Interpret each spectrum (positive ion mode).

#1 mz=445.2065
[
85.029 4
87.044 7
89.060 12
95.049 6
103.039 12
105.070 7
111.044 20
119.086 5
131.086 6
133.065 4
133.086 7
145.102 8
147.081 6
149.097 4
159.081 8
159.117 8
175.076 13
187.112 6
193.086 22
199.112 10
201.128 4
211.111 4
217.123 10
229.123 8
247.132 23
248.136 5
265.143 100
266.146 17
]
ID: [M+H]+ of C21H32O10; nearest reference CC(C=CC1(O)C2(C)COC1(C)CC(OC1OC(CO)C(O)C(O)C1O)C2)=CC(=O)O, or a close isomer. Compound class: Lipids and lipid-like molecules > Prenol lipids. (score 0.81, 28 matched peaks). RT = 2.5 min.
Peak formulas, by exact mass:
  265.143 = C15H21O4+ (loss of C6H12O6)
  247.132 = C15H19O3+ (loss of C6H14O7)
  229.123 = C15H17O2+
  217.123 = C14H17O2+
  211.111 = C15H15O+
  201.128 = C14H17O+
  199.112 = C14H15O+
  193.086 = C11H13O3+
  187.112 = C13H15O+
  175.076 = C11H11O2+
  159.117 = C12H15+
  159.081 = C11H11O+
  147.081 = C10H11O+
  145.102 = C11H13+
  133.065 = C9H9O+
  131.086 = C10H11+
  119.086 = C9H11+
  111.044 = C6H7O2+
  105.070 = C8H9+
  95.049 = C6H7O+
  85.029 = C4H5O2+

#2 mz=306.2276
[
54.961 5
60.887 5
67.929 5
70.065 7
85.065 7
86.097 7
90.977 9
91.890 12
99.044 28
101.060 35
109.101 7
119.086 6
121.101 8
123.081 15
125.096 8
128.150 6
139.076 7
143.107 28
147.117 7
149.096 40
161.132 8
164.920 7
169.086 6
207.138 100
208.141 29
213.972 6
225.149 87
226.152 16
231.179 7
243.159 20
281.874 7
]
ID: Composition C15H32NO5+; not identified further. Another ion of the same compound would help confirm this. RT = 2.5 min.
Peak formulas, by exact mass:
  243.159 = C13H23O4+ (loss of C2H9NO)
  225.149 = C13H21O3+ (loss of C2H11NO2)
  207.138 = C13H19O2+ (loss of C2H13NO3)
  161.132 = C12H17+ (loss of C3H15NO5)
  149.096 = C10H13O+ (loss of C5H19NO4)
  147.117 = C11H15+ (loss of C4H17NO5)
  143.107 = C8H15O2+ (loss of C7H17NO3)
  139.076 = C8H11O2+ (loss of C7H21NO3)
  125.096 = C8H13O+ (loss of C7H19NO4)
  123.081 = C8H11O+ (loss of C7H21NO4)
  121.101 = C9H13+ (loss of C6H19NO5)
  119.086 = C9H11+ (loss of C6H21NO5)
  109.101 = C8H13+ (loss of C7H19NO5)
  101.060 = C5H9O2+
  99.044 = C5H7O2+
  86.097 = C5H12N+
  85.065 = C5H9O+
  70.065 = C4H8N+

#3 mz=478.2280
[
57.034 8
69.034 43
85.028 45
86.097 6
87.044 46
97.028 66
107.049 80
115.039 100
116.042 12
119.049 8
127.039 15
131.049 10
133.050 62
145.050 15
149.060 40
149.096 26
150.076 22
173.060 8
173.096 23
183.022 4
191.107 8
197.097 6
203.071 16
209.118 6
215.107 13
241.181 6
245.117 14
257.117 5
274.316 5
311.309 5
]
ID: Composition C21H36NO11+; not identified further. Class: Fatty Acyls. RT = 2.5 min.
Peak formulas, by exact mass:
  257.117 = C16H17O3+
  245.117 = C15H17O3+
  215.107 = C14H15O2+
  209.118 = C12H17O3+
  203.071 = C12H11O3+
  197.097 = C14H13O+
  191.107 = C12H15O2+
  173.096 = C12H13O+
  173.060 = C11H9O2+
  150.076 = C5H12NO4+
  149.096 = C10H13O+
  149.060 = C9H9O2+
  145.050 = C6H9O4+
  133.050 = C5H9O4+
  131.049 = C9H7O+
  127.039 = C6H7O3+
  119.049 = C8H7O+
  115.039 = C5H7O3+
  107.049 = C7H7O+
  97.028 = C5H5O2+
  87.044 = C4H7O2+
  85.028 = C4H5O2+
  69.034 = C4H5O+
  57.034 = C3H5O+

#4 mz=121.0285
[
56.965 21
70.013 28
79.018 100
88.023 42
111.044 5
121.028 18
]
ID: Composition C7H5O2+; not identified further. May be an in-source fragment. RT = 2.7 min.
Peak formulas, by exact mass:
  121.028 = C7H5O2+ precursor
  79.018 = C5H3O+ (loss of C2H2O)

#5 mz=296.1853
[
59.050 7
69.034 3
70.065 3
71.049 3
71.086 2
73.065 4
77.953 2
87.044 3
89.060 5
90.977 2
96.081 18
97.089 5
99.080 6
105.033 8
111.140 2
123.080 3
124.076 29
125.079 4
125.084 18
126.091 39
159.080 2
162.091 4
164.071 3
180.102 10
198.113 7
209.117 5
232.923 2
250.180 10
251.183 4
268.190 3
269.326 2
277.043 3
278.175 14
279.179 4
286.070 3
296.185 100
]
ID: Composition C16H26NO4+; not identified further. RT = 2.7 min.
Peak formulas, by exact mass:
  296.185 = C16H26NO4+ precursor
  278.175 = C16H24NO3+ (loss of H2O)
  268.190 = C15H26NO3+ (loss of CO)
  250.180 = C15H24NO2+ (loss of CH2O2)
  209.117 = C12H17O3+ (loss of C4H9NO)
  198.113 = C10H16NO3+ (loss of C6H10O)
  180.102 = C10H14NO2+ (loss of C6H12O2)
  164.071 = C9H10NO2+ (loss of C7H16O2)
  162.091 = C10H12NO+ (loss of C6H14O3)
  159.080 = C11H11O+ (loss of C5H15NO3)
  126.091 = C7H12NO+ (loss of C9H14O3)
  124.076 = C7H10NO+ (loss of C9H16O3)
  123.080 = C8H11O+ (loss of C8H15NO3)
  105.033 = C7H5O+ (loss of C9H21NO3)
  99.080 = C6H11O+ (loss of C10H15NO3)
  96.081 = C6H10N+
  87.044 = C4H7O2+
  73.065 = C4H9O+
  71.086 = C5H11+
  71.049 = C4H7O+
  70.065 = C4H8N+
  69.034 = C4H5O+
  59.050 = C3H7O+

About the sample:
Sample origin: Homo sapiens
Acquired on: Q Exactive
This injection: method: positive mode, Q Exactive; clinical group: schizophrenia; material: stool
Project: Schizophrenia and aging study
